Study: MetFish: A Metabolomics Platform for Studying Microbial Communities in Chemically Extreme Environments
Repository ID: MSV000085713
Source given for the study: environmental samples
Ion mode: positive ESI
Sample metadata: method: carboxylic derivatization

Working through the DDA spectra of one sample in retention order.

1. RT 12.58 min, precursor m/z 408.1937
86.0969 100 C5H12N+
170.0962 89 C12H12N+
336.1736 70 C17H26N3O2S+ (C3H4O2 lost)
174.0912 33 C11H12NO+
186.0912 30 C12H12NO+
234.0581 22 C12H12NO2S+
171.1039 22 C12H13N+•
408.1993 18 C20H30N3O4S+ (precursor)
84.0812 15 C5H10N+
319.1469 14 C17H23N2O2S+ (C3H7NO2 lost)
202.0859 13 C12H12NO2+
169.0885 13 C12H11N+•
157.1333 8 C8H17N2O+
248.0374 7 C12H10NO3S+
168.0804 7
140.1072 7 C8H14NO+
337.1776 6
136.0505 5 C6H6N3O+
Annotation: Ion C20H30N3O4S+, likely [M+H]+ of C20H29N3O4S; structure open. Class: Naphthalenes.
Possible structures for C20H29N3O4S [M+H]+ (probability): CC(O)C(=O)NCCCCCNS(=O)(=O)c1cccc2c(N(C)C)cccc12 (in silico), p=21%; other, p=79%

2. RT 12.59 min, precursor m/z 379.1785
362.1529 100 C18H24N3O3S+ (NH3 lost)
170.0963 82 C12H12N+
234.0581 33 C12H12NO2S+
174.0912 31 C11H12NO+
363.1562 10
169.0883 9
186.0915 8 C12H12NO+
172.0757 7 C11H10NO+
202.0860 7 C12H12NO2+
171.1016 7
347.1301 4
168.0804 4
157.0892 3
146.0964 3
201.0783 3
336.1733 2
131.0494 2
72.0450 2
Annotation: Ion C18H27N4O3S+, likely [M+H]+ of C18H26N4O3S; structure open.
Possible structures for C18H26N4O3S [M+H]+ (probability): CN(C)c1cccc2c(S(=O)(=O)NCCCCCNC(N)=O)cccc12 (in silico), p=21%; other, p=79%

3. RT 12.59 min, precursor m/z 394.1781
170.0963 100 C12H12N+
86.0969 94 C5H12N+
113.1075 69 C6H13N2+
174.0912 42 C11H12NO+
394.1795 31 C19H28N3O4S+ (precursor)
171.1040 29 C12H13N+•
252.0685 22 C12H14NO3S+
234.0580 22 C12H12NO2S+
186.0913 17 C12H12NO+
202.0856 10
169.0884 9
84.0813 9 C5H10N+
209.1172 7 C12H17O3+
323.1059 5 C15H19N2O4S+ (C4H9N lost)
172.1084 5
131.0491 5 C9H7O+
146.0963 4
184.0760 4
Annotation: Ion C19H28N3O4S+, likely [M+H]+ of C19H27N3O4S; structure open. Class: Naphthalenes.
Possible structures for C19H27N3O4S [M+H]+ (probability): CN(C)c1cccc2c(S(=O)(=O)NCCCCCNC(=O)CO)cccc12 (in silico), p=11%; other, p=89%

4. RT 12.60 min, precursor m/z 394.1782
170.0963 100 C12H12N+
86.0969 92 C5H12N+
113.1075 68 C6H13N2+
174.0913 39 C11H12NO+
171.1040 28 C12H13N+•
394.1796 25 C19H28N3O4S+ (precursor)
252.0683 24 C12H14NO3S+
234.0581 23 C12H12NO2S+
186.0914 17 C12H12NO+
202.0863 10 C12H12NO2+
169.0889 8
84.0813 8 C5H10N+
209.1174 8 C12H17O3+
323.1057 5 C15H19N2O4S+ (C4H9N lost)
146.0965 5 C10H12N+
172.1085 4
168.0807 4
131.0492 4 C9H7O+
Annotation: Ion C19H28N3O4S+, likely [M+H]+ of C19H27N3O4S; structure open. Class: Naphthalenes.
Possible structures for C19H27N3O4S [M+H]+ (probability): CN(C)c1cccc2c(S(=O)(=O)NCCCCCNC(=O)CO)cccc12 (in silico), p=11%; other, p=89%

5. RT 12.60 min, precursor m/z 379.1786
362.1529 100 C18H24N3O3S+ (NH3 lost)
170.0963 84 C12H12N+
234.0580 36 C12H12NO2S+
174.0912 33 C11H12NO+
169.0884 10 C12H11N+•
363.1559 10
202.0857 7
186.0911 7 C12H12NO+
171.1024 7
347.1281 5
172.0756 5 C11H10NO+
168.0805 5
146.0963 4 C10H12N+
157.0880 4
336.1739 4
131.0490 3
201.0783 3
184.0755 2
Annotation: Ion C18H27N4O3S+, likely [M+H]+ of C18H26N4O3S; structure open.
Possible structures for C18H26N4O3S [M+H]+ (probability): CN(C)c1cccc2c(S(=O)(=O)NCCCCCNC(N)=O)cccc12 (in silico), p=21%; other, p=79%
